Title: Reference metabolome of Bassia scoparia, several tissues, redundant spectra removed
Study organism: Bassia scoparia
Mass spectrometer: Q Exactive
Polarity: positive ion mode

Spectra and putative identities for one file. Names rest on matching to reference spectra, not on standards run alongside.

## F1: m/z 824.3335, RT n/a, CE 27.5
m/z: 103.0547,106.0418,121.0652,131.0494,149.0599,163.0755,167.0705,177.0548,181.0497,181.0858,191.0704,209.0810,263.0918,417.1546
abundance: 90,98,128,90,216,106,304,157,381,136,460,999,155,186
annotation: C8H7+,-,C8H9O+,C9H7O+,C9H9O2+,C10H11O2+,C9H11O3+,C10H9O3+,C9H9O4+,C10H13O3+,C11H11O3+,C11H13O4+,C14H15O5+,C22H25O8+
Call: Ion C39H54NO18+, likely [M+NH4]+ of C39H50O18; structure open. Likely class: Lignan glycosides. (p = 0.99)

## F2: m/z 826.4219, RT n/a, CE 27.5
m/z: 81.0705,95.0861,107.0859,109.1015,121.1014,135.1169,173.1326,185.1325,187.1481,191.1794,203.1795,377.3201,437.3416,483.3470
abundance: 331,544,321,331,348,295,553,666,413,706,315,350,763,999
annotation: C6H9+,C7H11+,C8H11+,C8H13+,C9H13+,C10H15+,C13H17+,C14H17+,C14H19+,C14H23+,C15H23+,C28H41+,C30H45O2+,C31H47O4+
Call: Ion C41H64NO16+, likely [M+NH4]+ of C41H60O16; structure open. (p = 0.94)

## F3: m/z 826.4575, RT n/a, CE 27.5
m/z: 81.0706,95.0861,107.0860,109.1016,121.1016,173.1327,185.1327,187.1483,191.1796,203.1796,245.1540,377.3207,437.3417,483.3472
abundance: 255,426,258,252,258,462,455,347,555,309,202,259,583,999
annotation: C6H9+,C7H11+,C8H11+,C8H13+,C9H13+,C13H17+,C14H17+,C14H19+,C14H23+,C15H23+,C16H21O2+,C28H41+,C30H45O2+,C31H47O4+
Call: Ion C42H68NO15+, likely [M+NH4]+ of C42H64O15; structure open. (p = 0.96)

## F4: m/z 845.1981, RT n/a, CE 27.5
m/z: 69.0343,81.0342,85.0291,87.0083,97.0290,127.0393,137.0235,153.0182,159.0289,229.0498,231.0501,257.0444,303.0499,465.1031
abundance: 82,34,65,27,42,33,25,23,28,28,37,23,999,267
annotation: C4H5O+,C5H5O+,C4H5O2+,-,C5H5O2+,C6H7O3+,C7H5O3+,C7H5O4+,C6H7O5+,C13H9O4+,C9H11O7+,C14H9O5+,C15H11O7+,C21H21O12+
Call: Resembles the [M+H]+ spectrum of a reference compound (O=c1c(OC2OC(CO)C(O)C(OC3OC(CO)C(O)C(O)C3OC3OCC(O)C(O)C3O)C2O)c(-c2ccc(O)c(O)c2)oc2cc(O)cc(O)c12, m/z 759.1978); the precursor differs by +C3H2O3. That gives C35H40O24 ([M+H]+).

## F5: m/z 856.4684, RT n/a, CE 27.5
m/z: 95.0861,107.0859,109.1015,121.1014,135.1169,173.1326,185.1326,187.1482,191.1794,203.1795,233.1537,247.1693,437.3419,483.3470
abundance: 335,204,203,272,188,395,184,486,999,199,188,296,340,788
annotation: C7H11+,C8H11+,C8H13+,C9H13+,C10H15+,C13H17+,C14H17+,C14H19+,C14H23+,C15H23+,C15H21O2+,C16H23O2+,C30H45O2+,C31H47O4+
Call: [M+NH4]+ of C43H66O16; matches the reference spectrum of COC(=O)C1(C)CCC2(C(=O)OC3OC(CO)C(O)C(O)C3O)CCC3(C)C(=CCC4C5(C)CCC(OC6OC(C(=O)O)C(O)C(O)C6O)C(C)(C)C5CCC43C)C2C1. A positional isomer or stereoisomer could give the same spectrum. Belongs to Prenol lipids.

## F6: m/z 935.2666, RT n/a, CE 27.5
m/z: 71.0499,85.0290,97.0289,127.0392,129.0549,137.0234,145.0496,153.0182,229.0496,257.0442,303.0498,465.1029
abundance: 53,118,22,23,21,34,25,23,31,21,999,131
annotation: C4H7O+,C4H5O2+,-,-,-,-,-,-,-,-,C15H11O7+,C21H21O12+
Call: Composition C39H51O26+; not identified further. Likely class: Flavonoids. (p = 0.99)

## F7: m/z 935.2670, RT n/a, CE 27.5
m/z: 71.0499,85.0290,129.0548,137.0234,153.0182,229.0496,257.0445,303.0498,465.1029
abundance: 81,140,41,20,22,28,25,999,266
annotation: C4H7O+,C4H5O2+,C6H9O3+,-,-,-,-,C15H11O7+,C21H21O12+
Call: Composition C39H51O26+; not identified further. Likely class: Flavonoids. (p = 0.99)

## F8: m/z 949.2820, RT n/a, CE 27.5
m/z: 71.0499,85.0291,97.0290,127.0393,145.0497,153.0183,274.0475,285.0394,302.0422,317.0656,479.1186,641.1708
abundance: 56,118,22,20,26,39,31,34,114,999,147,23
annotation: C4H7O+,C4H5O2+,-,-,-,-,-,-,C15H10O7+•,C16H13O7+,C22H23O12+,-
Call: Composition C40H53O26+; not identified further. Likely class: Flavonoids. (p = 0.99)

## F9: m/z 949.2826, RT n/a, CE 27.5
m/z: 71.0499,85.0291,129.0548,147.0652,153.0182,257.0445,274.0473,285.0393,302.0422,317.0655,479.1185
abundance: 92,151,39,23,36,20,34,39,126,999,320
annotation: C4H7O+,C4H5O2+,-,-,-,-,-,-,C15H10O7+•,C16H13O7+,C22H23O12+
Call: Composition C40H53O26+; not identified further. Likely class: Flavonoids. (p = 0.99)

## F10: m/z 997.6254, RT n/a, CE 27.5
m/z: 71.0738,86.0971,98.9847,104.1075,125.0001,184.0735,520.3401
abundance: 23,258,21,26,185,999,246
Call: Unassigned.

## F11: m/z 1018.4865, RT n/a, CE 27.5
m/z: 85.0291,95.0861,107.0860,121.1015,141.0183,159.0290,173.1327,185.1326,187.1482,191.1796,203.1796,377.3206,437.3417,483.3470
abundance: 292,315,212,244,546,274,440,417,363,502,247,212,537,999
annotation: C4H5O2+,C7H11+,C8H11+,C9H13+,C6H5O4+,C6H7O5+,C13H17+,C14H17+,C14H19+,C14H23+,C15H23+,C28H41+,C30H45O2+,C31H47O4+
Call: Ion C48H76NO22+, likely [M+NH4]+ of C48H72O22; structure open. (p = 0.96).
Possible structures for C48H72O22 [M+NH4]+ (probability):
  0.14 COC(=O)C1(C)CCC2(C(=O)OC3OC(CO)C(O)C(O)C3O)CCC3(C)C(=CCC4C5(C)CCC(OC6OC(C(=O)O)C(O)C(OC(OCC(=O)O)C(O)C(=O)O)C6O)C(C)(C)C5CCC43C)C2C1 (in silico)
  0.86 not listed

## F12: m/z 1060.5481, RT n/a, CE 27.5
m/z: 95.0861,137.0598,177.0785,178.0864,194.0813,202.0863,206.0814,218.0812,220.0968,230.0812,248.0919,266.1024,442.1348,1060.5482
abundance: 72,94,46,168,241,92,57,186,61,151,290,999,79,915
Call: No confident match or formula.

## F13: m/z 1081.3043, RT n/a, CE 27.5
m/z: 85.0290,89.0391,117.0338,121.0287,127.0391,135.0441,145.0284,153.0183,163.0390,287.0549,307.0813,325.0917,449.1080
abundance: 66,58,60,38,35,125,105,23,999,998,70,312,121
annotation: C4H5O2+,-,-,-,C6H7O3+,C8H7O2+,-,-,C9H7O3+,C15H11O6+,C15H15O7+,C15H17O8+,C21H21O11+
Call: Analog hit: a known compound | CC1OC(OC2C(Oc3c(-c4ccc(O)cc4)oc4cc(OC5OC(CO)C(O)C(OC6OC(CO)C(O)C(O)C6O)C5OC(=O)C=Cc5ccc(O)cc5)cc(O)c4c3=O)OC(CO)C(O)C2O)C(O)C(O)C1O | [M+H]+ | delta +15.9949 | +O. Likely C48H56O28, observed as [M+H]+. Suggests an extra oxygen (hydroxylated or oxidized form). The link is tentative.

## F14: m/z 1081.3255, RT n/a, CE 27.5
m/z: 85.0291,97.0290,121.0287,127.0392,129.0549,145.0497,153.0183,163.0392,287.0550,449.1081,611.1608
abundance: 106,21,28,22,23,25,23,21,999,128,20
annotation: C4H5O2+,-,-,-,-,-,-,-,C15H11O6+,C21H21O11+,-
Call: Composition C45H61O30+; not identified further. Likely class: Flavonoids. (p = 1.00)

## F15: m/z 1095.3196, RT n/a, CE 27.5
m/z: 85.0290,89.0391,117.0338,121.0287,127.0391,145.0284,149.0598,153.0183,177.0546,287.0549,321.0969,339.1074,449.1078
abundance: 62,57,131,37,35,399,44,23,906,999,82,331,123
annotation: C4H5O2+,-,-,-,C6H7O3+,-,C9H9O2+,-,C10H9O3+,C15H11O6+,C16H17O7+,C16H19O8+,C21H21O11+
Call: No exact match. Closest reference: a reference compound, CC1OC(OC2C(Oc3c(-c4ccc(O)cc4)oc4cc(OC5OC(CO)C(O)C(OC6OC(CO)C(O)C(O)C6O)C5OC(=O)C=Cc5ccc(O)cc5)cc(O)c4c3=O)OC(CO)C(O)C2O)C(O)C(O)C1O ([M+H]+ 1065.3082), shifted by +30.0106 (+CH2O). That gives C49H58O28 ([M+H]+). The formula is firmer than the structure.

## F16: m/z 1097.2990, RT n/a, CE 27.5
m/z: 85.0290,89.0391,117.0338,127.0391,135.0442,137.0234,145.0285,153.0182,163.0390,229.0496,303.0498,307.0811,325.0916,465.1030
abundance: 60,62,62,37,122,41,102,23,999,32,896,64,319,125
annotation: C4H5O2+,C7H5+,C8H5O+,-,C8H7O2+,C7H5O3+,C9H5O2+,-,C9H7O3+,-,C15H11O7+,C15H15O7+,C15H17O8+,C21H21O12+
Call: Composition C48H57O29+; not identified further. (p = 1.00)

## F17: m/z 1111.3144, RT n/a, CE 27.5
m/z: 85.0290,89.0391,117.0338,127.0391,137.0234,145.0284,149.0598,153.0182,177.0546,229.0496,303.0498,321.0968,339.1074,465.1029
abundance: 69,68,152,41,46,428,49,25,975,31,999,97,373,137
annotation: C4H5O2+,C7H5+,C8H5O+,C6H7O3+,C7H5O3+,C9H5O2+,C9H9O2+,-,C10H9O3+,-,C15H11O7+,C16H17O7+,C16H19O8+,C21H21O12+
Call: Composition C49H59O29+; not identified further. Likely class: Flavonoids. (p = 0.97)

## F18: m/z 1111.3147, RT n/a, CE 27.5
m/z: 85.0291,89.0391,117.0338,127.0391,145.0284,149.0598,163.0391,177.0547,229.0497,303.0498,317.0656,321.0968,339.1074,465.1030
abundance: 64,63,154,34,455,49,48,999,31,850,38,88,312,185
annotation: C4H5O2+,C7H5+,C8H5O+,-,C9H5O2+,C9H9O2+,C9H7O3+,C10H9O3+,-,C15H11O7+,-,C16H17O7+,C16H19O8+,C21H21O12+
Call: Composition C49H59O29+; not identified further. (p = 0.97)

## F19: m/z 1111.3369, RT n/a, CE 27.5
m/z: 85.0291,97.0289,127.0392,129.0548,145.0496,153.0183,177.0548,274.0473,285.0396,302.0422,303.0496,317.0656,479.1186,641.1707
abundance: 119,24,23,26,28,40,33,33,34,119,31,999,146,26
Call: No annotation.
